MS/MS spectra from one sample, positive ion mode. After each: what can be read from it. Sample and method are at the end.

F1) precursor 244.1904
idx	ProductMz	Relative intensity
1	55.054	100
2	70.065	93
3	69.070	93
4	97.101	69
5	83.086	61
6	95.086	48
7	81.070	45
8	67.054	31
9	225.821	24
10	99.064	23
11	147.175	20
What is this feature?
Composition C13H26NO3+; not identified further. Confidence 0.99. Eluted at 0.7 min. CE 50.
Peak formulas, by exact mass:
97.101 = C7H13+
95.086 = C7H11+
83.086 = C6H11+
81.070 = C6H9+
70.065 = C4H8N+
69.070 = C5H9+
67.054 = C5H7+
55.054 = C4H7+

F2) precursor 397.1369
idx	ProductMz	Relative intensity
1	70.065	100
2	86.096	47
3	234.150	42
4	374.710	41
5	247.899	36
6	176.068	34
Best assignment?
Likely formula C16H26N2O7 ([M+K]+, ion C16H26KN2O7+). Likely class: Carboxylic acids and derivatives. Another ion of the same compound would help confirm this. Confidence 0.91. Eluted at 1.6 min. CE 50.
Peak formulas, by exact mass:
86.096 = C5H12N+
70.065 = C4H8N+

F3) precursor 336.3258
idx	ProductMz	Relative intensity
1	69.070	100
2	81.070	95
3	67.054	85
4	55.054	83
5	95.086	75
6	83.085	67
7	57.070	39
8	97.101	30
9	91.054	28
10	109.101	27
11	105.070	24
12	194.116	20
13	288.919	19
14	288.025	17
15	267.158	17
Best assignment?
Composition C22H42NO+; not identified further. Confidence 0.99. Eluted at 0.8 min. CE 50.
Peak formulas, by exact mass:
109.101 = C8H13+
105.070 = C8H9+
97.101 = C7H13+
95.086 = C7H11+
91.054 = C7H7+
83.085 = C6H11+
81.070 = C6H9+
69.070 = C5H9+
67.054 = C5H7+
57.070 = C4H9+
55.054 = C4H7+

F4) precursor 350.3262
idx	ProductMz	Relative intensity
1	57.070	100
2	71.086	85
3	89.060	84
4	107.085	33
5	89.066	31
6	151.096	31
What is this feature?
Likely formula C19H40O4 ([M+NH4]+, ion C19H44NO4+). Likely class: Organooxygen compounds. Confidence 0.95. Eluted at 0.7 min. CE 50.
Candidates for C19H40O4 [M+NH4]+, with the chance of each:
2-[2-(2-tridecoxyethoxy)ethoxy]ethanol, CCCCCCCCCCCCCOCCOCCOCCO, p=0.46
2-[2-[2-(11-methyldodecoxy)ethoxy]ethoxy]ethanol, CC(C)CCCCCCCCCCOCCOCCOCCO, p=0.07
something else, p=0.47
Peak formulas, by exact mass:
151.096 = C6H15O4+
107.085 = C8H11+
71.086 = C5H11+
57.070 = C4H9+

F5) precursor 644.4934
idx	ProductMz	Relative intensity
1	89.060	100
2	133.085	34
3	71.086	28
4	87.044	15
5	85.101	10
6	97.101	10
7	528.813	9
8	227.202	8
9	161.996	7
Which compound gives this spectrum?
Likely formula C32H66O11 ([M+NH4]+, ion C32H70NO11+). Likely class: Organooxygen compounds. Confidence 0.94. Eluted at 0.7 min. CE 50.
Candidates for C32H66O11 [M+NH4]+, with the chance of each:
CCCCCCCCCCCCOCCOCCOCCOCCOCCOCCOCCOCCOCCOCCO, p=0.53
something else, p=0.47
Peak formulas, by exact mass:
133.085 = C6H13O3+
97.101 = C7H13+
89.060 = C4H9O2+
87.044 = C4H7O2+
85.101 = C6H13+
71.086 = C5H11+

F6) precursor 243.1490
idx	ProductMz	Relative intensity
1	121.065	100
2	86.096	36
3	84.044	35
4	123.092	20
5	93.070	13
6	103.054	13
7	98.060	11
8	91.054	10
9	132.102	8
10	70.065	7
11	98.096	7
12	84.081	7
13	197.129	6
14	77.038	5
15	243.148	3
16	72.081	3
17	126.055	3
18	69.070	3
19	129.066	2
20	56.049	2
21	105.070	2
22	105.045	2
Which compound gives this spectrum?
Composition C15H19N2O+; not identified further. Confidence 0.99. Eluted at 1.6 min. CE 50.
Peak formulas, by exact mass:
243.148 = C15H19N2O+ precursor
123.092 = C7H11N2+
121.065 = C8H9O+
103.054 = C8H7+
98.096 = C6H12N+
98.060 = C5H8NO+
93.070 = C7H9+
91.054 = C7H7+
86.096 = C5H12N+
84.081 = C5H10N+
84.044 = C4H6NO+
77.038 = C6H5+
70.065 = C4H8N+

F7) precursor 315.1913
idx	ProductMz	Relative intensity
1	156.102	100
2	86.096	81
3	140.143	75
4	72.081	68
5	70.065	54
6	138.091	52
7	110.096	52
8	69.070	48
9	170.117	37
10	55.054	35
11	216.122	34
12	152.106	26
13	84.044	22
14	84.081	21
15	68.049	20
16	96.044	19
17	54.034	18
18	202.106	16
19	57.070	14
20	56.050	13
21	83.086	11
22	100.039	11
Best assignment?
Tentative composition C15H27N2O5+. Confidence 0.65. Eluted at 1.7 min. CE 50.
Peak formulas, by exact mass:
216.122 = C10H18NO4+
202.106 = C9H16NO4+
170.117 = C9H16NO2+
156.102 = C8H14NO2+
152.106 = C9H14NO+
140.143 = C9H18N+
138.091 = C8H12NO+
110.096 = C7H12N+
100.039 = C4H6NO2+
96.044 = C5H6NO+
86.096 = C5H12N+
84.081 = C5H10N+
84.044 = C4H6NO+
83.086 = C6H11+
72.081 = C4H10N+
70.065 = C4H8N+
69.070 = C5H9+
68.049 = C4H6N+
57.070 = C4H9+
56.050 = C3H6N+
55.054 = C4H7+
54.034 = C3H4N+

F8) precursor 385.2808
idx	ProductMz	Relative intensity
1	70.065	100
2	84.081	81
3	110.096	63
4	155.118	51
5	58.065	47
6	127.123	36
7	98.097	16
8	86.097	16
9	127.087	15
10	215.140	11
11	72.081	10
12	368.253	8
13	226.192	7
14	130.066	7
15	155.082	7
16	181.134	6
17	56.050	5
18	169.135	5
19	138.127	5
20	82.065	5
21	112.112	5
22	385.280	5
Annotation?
Tentative composition C19H37N4O4+. Confidence 0.53. Eluted at 3.1 min. CE 50.
Peak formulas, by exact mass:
385.280 = C19H37N4O4+ precursor
226.192 = C12H24N3O+
215.140 = C10H19N2O3+
181.134 = C10H17N2O+
155.118 = C8H15N2O+
155.082 = C7H11N2O2+
138.127 = C9H16N+
130.066 = C9H8N+
127.123 = C7H15N2+
127.087 = C6H11N2O+
112.112 = C7H14N+
110.096 = C7H12N+
98.097 = C6H12N+
86.097 = C5H12N+
84.081 = C5H10N+
82.065 = C5H8N+
72.081 = C4H10N+
70.065 = C4H8N+
58.065 = C3H8N+
56.050 = C3H6N+

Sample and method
Species: Escherichia coli
Instrument: Thermo Orbitrap Exploris 240
This injection: time: 0 h; material: culture supernatant; strain: clinical isolate; dose: 4x MIC
Study: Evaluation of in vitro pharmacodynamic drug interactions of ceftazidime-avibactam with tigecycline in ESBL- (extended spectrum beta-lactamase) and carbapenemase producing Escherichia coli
